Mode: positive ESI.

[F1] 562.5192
++++ over 70%:
264.268 [C18H34N+]
++ 10 to 30%:
262.253 [C18H32N+]; 282.279 [C18H36NO+]
+ up to 10%:
82.065 [C5H8N+]; 252.268 [C17H34N+]; 544.509 [C36H66NO2+ loss of H2O]
Call: [M+H]+ of Cer 18:1;O2/18:2, C36H67NO3 (rule-based lipid annotation). It comes off at 485 s.

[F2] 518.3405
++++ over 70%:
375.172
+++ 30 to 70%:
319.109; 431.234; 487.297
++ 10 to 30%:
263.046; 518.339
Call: Unknown. It comes off at 367 s.

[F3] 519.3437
++++ over 70%:
172.086 [C10H13NaO+•]; 259.130 [C14H20NaO3+]
+++ 30 to 70%:
367.225 [C22H32NaO3+]; 369.240 [C22H34NaO3+]; 519.339 [precursor]
++ 10 to 30%:
175.109 [C10H16NaO+]; 217.120 [C12H18NaO2+]; 299.161 [C17H24NaO3+]; 325.176 [C19H26NaO3+]
+ up to 10%:
218.128; 219.099 [C11H16NaO3+]; 327.194 [C19H28NaO3+]
Call: The ion is C32H48NaO4+. Another ion of the same compound would help confirm this. Estimated probability 0.95. It comes off at 423 s.

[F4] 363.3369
++++ over 70%:
345.327 [C23H41N2+ loss of H2O]; 363.337 [precursor]
+++ 30 to 70%:
149.107 [C9H13N2+]
++ 10 to 30%:
90.977
+ up to 10%:
158.964
Call: C23H43N2O+; most likely C23H42N2O as [M+H]+. No structure assigned. Estimated probability 0.88. It comes off at 337 s.

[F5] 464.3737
++++ over 70%:
411.325 [C28H43O2+ loss of 2 H2O + NH3]
+++ 30 to 70%:
429.336 [C28H45O3+ loss of H2O + NH3]
++ 10 to 30%:
95.085 [C7H11+]; 203.106 [C13H15O2+]; 365.320 [C27H41+ loss of CH9NO4]; 383.331 [C27H43O+ loss of CH7NO3]; 393.315 [C28H41O+ loss of H9NO3]; 401.341 [C27H45O2+ loss of CH5NO2]; 464.378 [precursor]
+ up to 10%:
81.070 [C6H9+]; 83.086; 109.101 [C8H13+]; 111.117; 121.101 [C9H13+]; 123.117 [C9H15+]; 145.101 [C11H13+]; 147.117; 157.101 [C12H13+]; 159.117 [C12H15+]; 175.112 [C12H15O+]; 191.107; 205.122 [C13H17O2+]; 205.195; 219.210 [C16H27+]; 239.179 [C18H23+]; 281.189; 353.321 [C26H41+]; 355.336 [C26H43+]
Call: C28H50NO4+; most likely C28H46O4 as [M+NH4]+. No structure assigned. Class: Steroids and steroid derivatives. Estimated probability 0.99. It comes off at 395 s.
Possible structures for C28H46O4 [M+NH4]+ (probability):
CC(C)CCCC(C)C1CCC2C3C4OC(C)C5(CCC(O)CC5(O)C4=O)C3CCC12C 0.10
CC(C)CCCC(C)C1CCC2C3=C(CCC21C)C1(C)CCC(O)CC1(CCO)C(=O)O3 0.05
CC(C)CCCC(C)C1CCC2C3C(O)C=C4CC(O)CC(C(=O)O)C4(C)C3CCC12C 0.04
CC(C)CCCC(C)C1CCC2C3C(CCC12C)C1(C)C(=CC3(O)O)CCCC1C(=O)O 0.03
CC(C)CCCC(C)C1CCC2C3CC(=O)C4(O)CC(OC=O)CCC4(C)C3CCC12C 0.03
none of these 0.75

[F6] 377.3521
++++ over 70%:
359.342 [C24H43N2+ loss of H2O]; 377.353 [precursor]
+++ 30 to 70%:
149.107 [C9H13N2+]
Call: C24H45N2O+; most likely C24H44N2O as [M+H]+. No structure assigned. Estimated probability 0.92. It comes off at 347 s.

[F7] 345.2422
++++ over 70%:
147.080 [C10H11O+]
+++ 30 to 70%:
285.184 [C19H25O2+ loss of C3H8O]
++ 10 to 30%:
159.081 [C11H11O+]; 161.096 [C11H13O+]; 189.127 [C13H17O+]; 303.195 [C19H27O3+ loss of C3H6]
+ up to 10%:
121.065 [C8H9O+]; 163.112 [C11H15O+]; 171.081 [C12H11O+]; 173.096 [C12H13O+]; 175.112; 187.112 [C13H15O+]; 199.112; 267.175 [C19H23O+ loss of C3H10O2]; 327.232 [C22H31O2+ loss of H2O]; 345.243 [precursor]
Call: The ion is C22H33O3+. Estimated probability 1.00. It comes off at 364 s.

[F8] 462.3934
++++ over 70%:
163.112 [C11H15O+]; 300.289 [C18H38NO2+]
+++ 30 to 70%:
90.055 [C3H8NO2+]
++ 10 to 30%:
90.977
+ up to 10%:
158.964
Call: Ion formula probably C29H52NO3+. Estimated probability 0.86. It comes off at 432 s.

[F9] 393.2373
++++ over 70%:
393.238 [precursor]
+++ 30 to 70%:
131.118 [C6H15N2O+]
++ 10 to 30%:
86.097 [C5H12N+]; 114.091 [C6H12NO+]; 375.227 [C21H31N2O4+ loss of H2O]
+ up to 10%:
81.070 [C6H9+]; 95.085 [C7H11+]; 103.123; 116.992 [C2HN2O4+]; 120.987; 241.081 [C10H13N2O5+]; 361.321; 365.352
Call: Ion formula probably C21H33N2O5+. Estimated probability 0.66. It comes off at 343 s.

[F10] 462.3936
++++ over 70%:
282.279 [C18H36NO+]
+++ 30 to 70%:
163.112 [C11H15O+]
++ 10 to 30%:
300.289 [C18H38NO2+]
+ up to 10%:
252.268 [C17H34N+]; 264.268 [C18H34N+]; 462.396 [precursor]
Call: Ion formula probably C29H52NO3+. Estimated probability 0.77. It comes off at 355 s.

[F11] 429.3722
++++ over 70%:
165.091 [C10H13O2+]
+++ 30 to 70%:
429.373 [precursor]
++ 10 to 30%:
163.112 [C11H15O+]; 191.107 [C12H15O2+]; 205.122 [C13H17O2+]
+ up to 10%:
81.070 [C6H9+]; 85.101; 95.086; 149.096 [C10H13O+]; 175.112 [C12H15O+]; 177.092 [C11H13O2+]; 219.139 [C14H19O2+]
Call: The ion is C29H49O2+. Class: Prenol lipids. Estimated probability 0.99. It comes off at 468 s.

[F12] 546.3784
++++ over 70%:
81.070 [C6H9+]; 105.070 [C8H9+]; 123.044 [C7H7O2+]
+++ 30 to 70%:
79.054 [C6H7+]; 91.054 [C7H7+]; 93.070 [C7H9+]; 95.049 [C6H7O+]; 95.086 [C7H11+]; 107.085 [C8H11+]; 109.101 [C8H13+]; 117.070 [C9H9+]; 119.085 [C9H11+]; 121.065 [C8H9O+]; 124.052 [C7H8O2+•]; 125.060 [C7H9O2+]; 131.086 [C10H11+]; 133.101 [C10H13+]; 137.096 [C9H13O+]; 143.086 [C11H11+]; 145.101 [C11H13+]; 149.096 [C10H13O+]; 157.101 [C12H13+]; 159.117 [C12H15+]
++ 10 to 30%:
121.101 [C9H13+]; 129.070 [C10H9+]; 155.086 [C12H11+]; 171.117 [C13H15+]; 183.117 [C14H15+]
Call: The ion is C32H52NO6+. Estimated probability 0.91. It comes off at 383 s.

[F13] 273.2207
++++ over 70%:
147.080 [C10H11O+]
+++ 30 to 70%:
231.174 [C16H23O+ loss of C3H6]
++ 10 to 30%:
121.065 [C8H9O+]; 161.096 [C11H13O+]
+ up to 10%:
131.085 [C10H11+]; 143.085 [C11H11+]; 163.112 [C11H15O+]; 189.128
Call: The ion is C19H29O+. Class: Prenol lipids. Estimated probability 1.00. It comes off at 360 s.

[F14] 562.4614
++++ over 70%:
520.415 [C35H54NO2+ loss of C3H6]
+++ 30 to 70%:
202.122 [C13H16NO+]; 370.310 [C25H40NO+]; 412.357 [C28H46NO+]; 562.461 [precursor]
++ 10 to 30%:
160.076 [C10H10NO+]; 478.369 [C32H48NO2+ loss of C6H12]
Call: The ion is best explained as C38H60NO2+. It comes off at 464 s.

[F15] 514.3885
++++ over 70%:
81.070 [C6H9+]; 91.054 [C7H7+]; 93.070 [C7H9+]; 95.086 [C7H11+]; 163.112 [C11H15O+]
+++ 30 to 70%:
79.054 [C6H7+]; 105.070 [C8H9+]; 107.086 [C8H11+]; 109.065 [C7H9O+]; 117.070 [C9H9+]; 119.086 [C9H11+]; 121.065 [C8H9O+]; 121.101 [C9H13+]; 129.070 [C10H9+]; 131.086 [C10H11+]; 133.101 [C10H13+]; 135.117 [C10H15+]; 143.085 [C11H11+]; 145.101 [C11H13+]; 147.080 [C10H11O+]; 147.117 [C11H15+]; 161.096 [C11H13O+]; 171.117 [C13H15+]; 187.112 [C13H15O+]; 203.143 [C14H19O+]; 217.159 [C15H21O+]; 231.174 [C16H23O+]; 329.247 [C22H33O2+]
Call: The ion is C32H52NO4+. Estimated probability 0.97. It comes off at 423 s.

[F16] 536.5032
++++ over 70%:
262.253 [C18H32N+]
++ 10 to 30%:
264.269 [C18H34N+]; 280.263 [C18H34NO+]
+ up to 10%:
82.065 [C5H8N+]; 236.237 [C16H30N+]; 250.253 [C17H32N+]; 518.493 [C34H64NO2+ loss of H2O]
Call: C34H66NO3+; most likely C34H65NO3 as [M+H]+. No structure assigned. Class: Sphingolipids. Estimated probability 0.94. It comes off at 484 s.

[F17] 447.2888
++++ over 70%:
321.148 [C21H21O3+]
+++ 30 to 70%:
363.195 [C24H27O3+ loss of C6H12]; 405.242 [C27H33O3+ loss of C3H6]
++ 10 to 30%:
213.091 [C14H13O2+]
+ up to 10%:
120.081; 166.086; 255.139; 303.138 [C21H19O2+]; 447.295
Call: C30H39O3+; most likely C30H38O3 as [M+H]+. No structure assigned. Estimated probability 0.93. It comes off at 351 s.

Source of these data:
Organism: Homo sapiens
Acquired on: Q Exactive
Preparation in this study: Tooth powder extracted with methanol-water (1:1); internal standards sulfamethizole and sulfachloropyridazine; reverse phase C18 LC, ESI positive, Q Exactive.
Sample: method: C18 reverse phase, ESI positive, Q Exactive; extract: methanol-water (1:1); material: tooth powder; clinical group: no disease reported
Dataset: phase2 1000 teeth
